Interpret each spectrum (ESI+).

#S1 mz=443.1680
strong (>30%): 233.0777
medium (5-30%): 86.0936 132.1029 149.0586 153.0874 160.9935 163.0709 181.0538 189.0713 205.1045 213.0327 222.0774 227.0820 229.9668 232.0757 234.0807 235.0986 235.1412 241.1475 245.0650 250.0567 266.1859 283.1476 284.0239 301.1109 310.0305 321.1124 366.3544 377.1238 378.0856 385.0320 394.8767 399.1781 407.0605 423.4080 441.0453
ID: Composition C22H28NaO8+; not identified further. Confidence 0.91. Retention 1.1 min.
Peak assignments: 149.0586 C9H9O2+ | 153.0874 C7H14NaO2+ | 233.0777 C11H14NaO4+ | 245.0650 C10H13O7+ | 266.1859 C16H26O3+• | 321.1124 C20H17O4+ | 377.1238 C19H21O8+ | 399.1781 C21H28NaO6+

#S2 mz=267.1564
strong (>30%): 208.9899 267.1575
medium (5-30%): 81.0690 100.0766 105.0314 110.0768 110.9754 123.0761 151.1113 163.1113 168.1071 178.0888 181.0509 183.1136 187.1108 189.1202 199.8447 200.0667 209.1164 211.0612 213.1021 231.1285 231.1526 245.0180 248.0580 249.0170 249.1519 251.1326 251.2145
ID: No annotation. Retention 1.6 min.

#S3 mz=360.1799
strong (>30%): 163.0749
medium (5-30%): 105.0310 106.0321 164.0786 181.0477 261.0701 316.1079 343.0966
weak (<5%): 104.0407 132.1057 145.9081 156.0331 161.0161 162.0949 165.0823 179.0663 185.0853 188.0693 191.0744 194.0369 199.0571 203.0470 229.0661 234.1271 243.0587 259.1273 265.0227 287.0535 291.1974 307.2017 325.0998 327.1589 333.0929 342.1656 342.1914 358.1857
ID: Composition C20H26NO5+; not identified further. Confidence 0.95. Retention 2.0 min.
Peak assignments: 163.0749 C10H11O2+ | 181.0477 C9H9O4+ | 234.1271 C17H16N+

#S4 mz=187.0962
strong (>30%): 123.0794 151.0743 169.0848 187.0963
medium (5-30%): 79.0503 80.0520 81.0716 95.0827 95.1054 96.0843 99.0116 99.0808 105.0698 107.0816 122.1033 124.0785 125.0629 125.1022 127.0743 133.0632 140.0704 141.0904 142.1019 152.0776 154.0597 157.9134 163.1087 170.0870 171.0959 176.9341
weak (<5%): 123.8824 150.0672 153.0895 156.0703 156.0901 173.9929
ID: Likely formula C9H14O4 ([M+H]+, ion C9H15O4+). Confidence 0.92. Retention 2.3 min.
Structure candidates for C9H14O4 [M+H]+, most likely first: 0.06 3-(7-oxooxepan-2-yl)propanoic acid, O=C(O)CCC1CCCCC(=O)O1 | 0.94 not listed
Peak assignments: 99.0808 C6H11O+ | 105.0698 C8H9+ | 123.0794 C8H11O+ | 127.0743 C7H11O2+ | 141.0904 C8H13O2+ | 151.0743 C9H11O2+ | 169.0848 C9H13O3+ | 187.0963 C9H15O4+ (precursor)

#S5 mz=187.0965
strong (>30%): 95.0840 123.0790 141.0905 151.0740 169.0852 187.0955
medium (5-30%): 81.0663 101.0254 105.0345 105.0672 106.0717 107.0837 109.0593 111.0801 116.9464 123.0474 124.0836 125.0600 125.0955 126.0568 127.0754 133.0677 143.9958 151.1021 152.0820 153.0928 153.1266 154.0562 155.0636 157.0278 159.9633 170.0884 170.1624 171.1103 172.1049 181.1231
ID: Likely formula C9H14O4 ([M+H]+, ion C9H15O4+). Confidence 0.92. Retention 2.3 min.
Structure candidates for C9H14O4 [M+H]+, most likely first: 0.06 3-(7-oxooxepan-2-yl)propanoic acid, O=C(O)CCC1CCCCC(=O)O1 | 0.94 not listed
Peak assignments: 111.0801 C7H11O+ | 123.0790 C8H11O+ | 125.0600 C7H9O2+ | 125.0955 C8H13O+ | 127.0754 C7H11O2+ | 141.0905 C8H13O2+ | 151.0740 C9H11O2+ | 169.0852 C9H13O3+ | 187.0955 C9H15O4+ (precursor)

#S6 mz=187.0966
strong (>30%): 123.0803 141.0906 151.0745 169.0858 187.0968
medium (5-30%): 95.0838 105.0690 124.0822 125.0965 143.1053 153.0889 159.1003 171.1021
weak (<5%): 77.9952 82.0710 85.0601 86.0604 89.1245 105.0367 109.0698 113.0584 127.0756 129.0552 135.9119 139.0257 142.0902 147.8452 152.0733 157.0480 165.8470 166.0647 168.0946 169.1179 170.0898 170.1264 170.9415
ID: Composition C9H15O4+; not identified further. Confidence 1.00. Retention 2.4 min.
Peak assignments: 105.0690 C8H9+ | 113.0584 C6H9O2+ | 123.0803 C8H11O+ | 125.0965 C8H13O+ | 127.0756 C7H11O2+ | 141.0906 C8H13O2+ | 143.1053 C8H15O2+ | 151.0745 C9H11O2+ | 157.0480 C7H9O4+ | 159.1003 C8H15O3+ | 169.0858 C9H13O3+ | 187.0968 C9H15O4+ (precursor)

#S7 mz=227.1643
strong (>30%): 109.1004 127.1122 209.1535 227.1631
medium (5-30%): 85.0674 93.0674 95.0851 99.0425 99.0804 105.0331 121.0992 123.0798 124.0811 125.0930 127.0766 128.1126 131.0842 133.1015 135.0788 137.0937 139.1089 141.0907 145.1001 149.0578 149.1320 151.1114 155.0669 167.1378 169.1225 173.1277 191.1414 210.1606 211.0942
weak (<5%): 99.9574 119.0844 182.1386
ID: Composition C13H23O3+; not identified further. Confidence 1.00. Retention 2.9 min.
Peak assignments: 95.0851 C7H11+ | 99.0804 C6H11O+ | 105.0331 C7H5O+ | 109.1004 C8H13+ | 119.0844 C9H11+ | 123.0798 C8H11O+ | 127.1122 C8H15O+ | 131.0842 C10H11+ | 133.1015 C10H13+ | 141.0907 C8H13O2+ | 145.1001 C11H13+ | 149.1320 C11H17+ | 151.1114 C10H15O+ | 169.1225 C10H17O2+ | 191.1414 C13H19O+ | 209.1535 C13H21O2+ | 227.1631 C13H23O3+ (precursor)

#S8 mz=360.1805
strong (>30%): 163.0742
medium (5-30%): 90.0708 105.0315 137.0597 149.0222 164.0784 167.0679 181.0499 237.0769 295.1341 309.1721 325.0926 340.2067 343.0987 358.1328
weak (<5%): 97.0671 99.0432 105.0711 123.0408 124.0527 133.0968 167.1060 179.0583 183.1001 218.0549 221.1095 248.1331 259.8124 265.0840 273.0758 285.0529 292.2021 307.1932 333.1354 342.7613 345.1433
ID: Composition C20H26NO5+; not identified further. Confidence 0.92. Retention 3.0 min.
Peak assignments: 99.0432 C5H7O2+ | 137.0597 C8H9O2+ | 149.0222 C8H5O3+ | 163.0742 C10H11O2+ | 167.1060 C10H15O2+ | 181.0499 C9H9O4+ | 183.1001 C10H15O3+

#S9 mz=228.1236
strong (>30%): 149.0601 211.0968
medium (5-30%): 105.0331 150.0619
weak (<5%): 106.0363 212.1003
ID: Composition C11H18NO4+; not identified further. Confidence 1.00. Retention 3.3 min.
Peak assignments: 105.0331 C7H5O+ | 149.0601 C9H9O2+ | 211.0968 C11H15O4+

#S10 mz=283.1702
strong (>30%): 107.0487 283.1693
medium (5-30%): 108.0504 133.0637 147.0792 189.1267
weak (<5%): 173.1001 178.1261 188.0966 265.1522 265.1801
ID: Composition C19H23O2+; not identified further. Confidence 1.00. Retention 4.4 min.
Structure candidates for C19H24O3 [M+H-H2O]+, most likely first: 0.10 Centrolobol, Oc1ccc(CCCCC(O)CCc2ccc(O)cc2)cc1 | 0.90 not listed
Peak assignments: 107.0487 C7H7O+ | 133.0637 C9H9O+ | 147.0792 C10H11O+ | 189.1267 C13H17O+ | 283.1693 C19H23O2+ (precursor)

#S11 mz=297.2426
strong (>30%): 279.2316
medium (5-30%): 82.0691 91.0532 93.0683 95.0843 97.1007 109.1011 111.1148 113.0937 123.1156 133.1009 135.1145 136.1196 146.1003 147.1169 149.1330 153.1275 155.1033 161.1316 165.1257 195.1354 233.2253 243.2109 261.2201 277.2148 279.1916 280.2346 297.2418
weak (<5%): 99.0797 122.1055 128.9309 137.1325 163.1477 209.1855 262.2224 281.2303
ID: Composition C18H33O3+; not identified further. Confidence 1.00. Retention 5.0 min.
Peak assignments: 91.0532 C7H7+ | 95.0843 C7H11+ | 97.1007 C7H13+ | 109.1011 C8H13+ | 123.1156 C9H15+ | 133.1009 C10H13+ | 137.1325 C10H17+ | 147.1169 C11H15+ | 153.1275 C10H17O+ | 161.1316 C12H17+ | 163.1477 C12H19+ | 165.1257 C11H17O+ | 233.2253 C17H29+ | 243.2109 C18H27+ | 261.2201 C18H29O+ | 279.2316 C18H31O2+ | 297.2418 C18H33O3+ (precursor)

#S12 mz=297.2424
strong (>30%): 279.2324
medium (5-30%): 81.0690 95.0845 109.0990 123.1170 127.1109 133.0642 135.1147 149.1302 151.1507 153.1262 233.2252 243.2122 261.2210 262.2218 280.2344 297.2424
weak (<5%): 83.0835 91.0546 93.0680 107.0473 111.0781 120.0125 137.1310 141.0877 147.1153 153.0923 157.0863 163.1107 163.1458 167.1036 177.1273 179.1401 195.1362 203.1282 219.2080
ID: Composition C18H33O3+; not identified further. Confidence 1.00. Retention 5.0 min.
Peak assignments: 81.0690 C6H9+ | 95.0845 C7H11+ | 123.1170 C9H15+ | 127.1109 C8H15O+ | 133.0642 C9H9O+ | 137.1310 C10H17+ | 153.1262 C10H17O+ | 157.0863 C8H13O3+ | 233.2252 C17H29+ | 261.2210 C18H29O+ | 279.2324 C18H31O2+ | 297.2424 C18H33O3+ (precursor)

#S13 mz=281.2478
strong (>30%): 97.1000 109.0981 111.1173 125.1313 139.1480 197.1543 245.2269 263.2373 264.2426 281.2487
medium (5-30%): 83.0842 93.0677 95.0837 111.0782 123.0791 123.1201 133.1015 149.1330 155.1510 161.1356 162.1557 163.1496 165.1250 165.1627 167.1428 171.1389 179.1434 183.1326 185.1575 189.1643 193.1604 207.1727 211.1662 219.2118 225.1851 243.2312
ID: Composition C18H33O2+; not identified further. Confidence 1.00. Retention 7.4 min.
Peak assignments: 97.1000 C7H13+ | 111.1173 C8H15+ | 123.0791 C8H11O+ | 125.1313 C9H17+ | 133.1015 C10H13+ | 139.1480 C10H19+ | 165.1627 C12H21+ | 167.1428 C11H19O+ | 179.1434 C12H19O+ | 207.1727 C14H23O+ | 225.1851 C14H25O2+ | 243.2312 C15H31O2+ | 245.2269 C18H29+ | 263.2373 C18H31O+ | 281.2487 C18H33O2+ (precursor)

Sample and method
Sample origin: Homo sapiens
Instrument: maXis
Preparation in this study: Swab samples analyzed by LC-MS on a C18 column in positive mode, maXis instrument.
Material: skin swab, chest
Method: C18 column, positive mode, maXis
Title: Surferbiome London
Repository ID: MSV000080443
